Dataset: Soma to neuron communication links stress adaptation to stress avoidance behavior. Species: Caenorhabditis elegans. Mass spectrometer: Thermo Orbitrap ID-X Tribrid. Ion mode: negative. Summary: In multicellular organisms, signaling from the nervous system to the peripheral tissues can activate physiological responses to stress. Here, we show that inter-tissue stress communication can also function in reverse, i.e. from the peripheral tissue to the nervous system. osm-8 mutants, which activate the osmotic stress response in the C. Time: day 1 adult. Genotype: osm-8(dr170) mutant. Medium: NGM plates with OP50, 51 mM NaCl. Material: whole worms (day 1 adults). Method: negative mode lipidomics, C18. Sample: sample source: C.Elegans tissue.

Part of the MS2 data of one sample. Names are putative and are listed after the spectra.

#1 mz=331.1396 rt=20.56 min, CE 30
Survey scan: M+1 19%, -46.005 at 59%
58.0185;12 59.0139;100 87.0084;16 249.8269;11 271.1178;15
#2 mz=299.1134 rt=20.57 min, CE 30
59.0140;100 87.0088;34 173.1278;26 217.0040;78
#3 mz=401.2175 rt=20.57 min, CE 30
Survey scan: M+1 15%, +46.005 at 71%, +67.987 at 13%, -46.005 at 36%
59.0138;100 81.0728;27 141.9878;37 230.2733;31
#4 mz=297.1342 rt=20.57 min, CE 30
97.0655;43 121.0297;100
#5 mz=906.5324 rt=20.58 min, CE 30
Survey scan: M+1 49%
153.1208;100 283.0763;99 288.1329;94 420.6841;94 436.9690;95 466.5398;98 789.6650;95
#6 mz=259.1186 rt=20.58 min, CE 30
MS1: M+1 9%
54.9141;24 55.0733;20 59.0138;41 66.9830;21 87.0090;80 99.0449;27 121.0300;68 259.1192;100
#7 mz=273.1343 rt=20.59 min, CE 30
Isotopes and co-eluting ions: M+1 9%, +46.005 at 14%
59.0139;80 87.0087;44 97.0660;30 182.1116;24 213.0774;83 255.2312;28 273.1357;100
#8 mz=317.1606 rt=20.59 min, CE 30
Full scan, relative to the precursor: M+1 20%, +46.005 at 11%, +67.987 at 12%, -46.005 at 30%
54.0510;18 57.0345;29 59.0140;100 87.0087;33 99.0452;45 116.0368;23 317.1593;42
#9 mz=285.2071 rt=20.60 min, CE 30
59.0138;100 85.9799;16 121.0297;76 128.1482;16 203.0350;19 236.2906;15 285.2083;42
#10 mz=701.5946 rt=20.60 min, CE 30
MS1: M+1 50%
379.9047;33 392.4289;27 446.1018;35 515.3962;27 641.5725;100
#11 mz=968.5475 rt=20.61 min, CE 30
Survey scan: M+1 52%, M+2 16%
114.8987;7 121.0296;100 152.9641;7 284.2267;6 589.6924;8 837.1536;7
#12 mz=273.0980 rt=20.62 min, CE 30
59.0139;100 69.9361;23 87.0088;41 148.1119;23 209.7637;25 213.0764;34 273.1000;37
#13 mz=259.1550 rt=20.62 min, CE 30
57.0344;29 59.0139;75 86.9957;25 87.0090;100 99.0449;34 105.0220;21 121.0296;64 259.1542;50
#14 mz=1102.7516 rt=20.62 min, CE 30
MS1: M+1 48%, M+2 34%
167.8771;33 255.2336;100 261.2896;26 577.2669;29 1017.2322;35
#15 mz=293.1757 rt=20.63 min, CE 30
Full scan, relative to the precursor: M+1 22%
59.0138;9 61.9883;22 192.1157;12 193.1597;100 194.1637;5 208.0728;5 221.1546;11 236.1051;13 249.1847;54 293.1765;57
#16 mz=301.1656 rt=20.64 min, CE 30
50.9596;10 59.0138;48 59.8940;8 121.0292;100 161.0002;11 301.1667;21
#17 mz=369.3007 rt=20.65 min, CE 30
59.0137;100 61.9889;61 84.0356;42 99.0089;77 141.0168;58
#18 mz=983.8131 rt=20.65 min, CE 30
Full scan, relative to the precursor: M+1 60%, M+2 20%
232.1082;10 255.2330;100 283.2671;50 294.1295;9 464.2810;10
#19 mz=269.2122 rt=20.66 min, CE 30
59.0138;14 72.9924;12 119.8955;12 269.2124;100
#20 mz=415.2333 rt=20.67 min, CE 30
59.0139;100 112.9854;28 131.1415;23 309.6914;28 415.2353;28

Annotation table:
1 (331.1396): Ion formula C15H23O8-; adduct and structure open.
Peak formulas, by exact mass: m/z 59.0139 C2H3O2-; m/z 87.0084 C3H3O3-; m/z 271.1178 C13H19O6- loss of C2H4O2
2 (299.1134): Ion formula C14H19O7-; adduct and structure open.
Peak formulas, by exact mass: m/z 59.0140 C2H3O2-; m/z 87.0088 C3H3O3-
3 (401.2175): Ion formula C20H33O8-; adduct and structure open.
Peak formulas, by exact mass: m/z 59.0138 C2H3O2-
4 (297.1342): Ion formula C15H21O6-; adduct and structure open.
Peak formulas, by exact mass: m/z 97.0655 C6H9O-; m/z 121.0297 C7H5O2-
5 (906.5324): No annotation.
6 (259.1186): Ion formula C12H19O6-; adduct and structure open.
Peak formulas, by exact mass: m/z 59.0138 C2H3O2-; m/z 87.0090 C3H3O3-; m/z 99.0449 C5H7O2-; m/z 121.0300 C7H5O2-; m/z 259.1192 precursor
7 (273.1343): Ion formula C13H21O6-; adduct and structure open.
Peak formulas, by exact mass: m/z 59.0139 C2H3O2-; m/z 87.0087 C3H3O3-; m/z 97.0660 C6H9O-; m/z 213.0774 C10H13O5- loss of C3H8O; m/z 273.1357 precursor
8 (317.1606): Ion formula C15H25O7-; adduct and structure open.
Peak formulas, by exact mass: m/z 57.0345 C3H5O-; m/z 59.0140 C2H3O2-; m/z 87.0087 C3H3O3-; m/z 99.0452 C5H7O2-; m/z 317.1593 precursor
9 (285.2071): Ion formula C16H29O4-; adduct and structure open.
Peak formulas, by exact mass: m/z 59.0138 C2H3O2-; m/z 121.0297 C7H5O2-; m/z 285.2083 precursor
10 (701.5946): Unknown.
11 (968.5475): Unassigned.
12 (273.0980): Ion formula C12H17O7-; adduct and structure open.
Peak formulas, by exact mass: m/z 59.0139 C2H3O2-; m/z 87.0088 C3H3O3-; m/z 213.0764 C10H13O5- loss of C2H4O2; m/z 273.1000 precursor
13 (259.1550): Ion formula C13H23O5-; adduct and structure open.
Peak formulas, by exact mass: m/z 57.0344 C3H5O-; m/z 59.0139 C2H3O2-; m/z 87.0090 C3H3O3-; m/z 99.0449 C5H7O2-; m/z 121.0296 C7H5O2-; m/z 259.1542 precursor
14 (1102.7516): Unknown.
15 (293.1757): Ion formula C17H25O4-; adduct and structure open.
Peak formulas, by exact mass: m/z 59.0138 C2H3O2-; m/z 192.1157 C12H16O2-•; m/z 193.1597 C13H21O-; m/z 221.1546 C14H21O2- loss of C3H4O2; m/z 236.1051 C13H16O4-•; m/z 293.1765 precursor
16 (301.1656): Ion formula C15H25O6-; adduct and structure open.
Peak formulas, by exact mass: m/z 59.0138 C2H3O2-; m/z 121.0292 C7H5O2-; m/z 301.1667 precursor
17 (369.3007): Ion formula C22H41O4-; adduct and structure open.
Peak formulas, by exact mass: m/z 59.0137 C2H3O2-; m/z 99.0089 C4H3O3-
18 (983.8131): Unassigned.
19 (269.2122): Ion formula C16H29O3-; adduct and structure open.
Peak formulas, by exact mass: m/z 59.0138 C2H3O2-; m/z 72.9924 C2HO3-; m/z 269.2124 precursor
20 (415.2333): Ion formula C21H35O8-; adduct and structure open.
Peak formulas, by exact mass: m/z 59.0139 C2H3O2-; m/z 415.2353 precursor
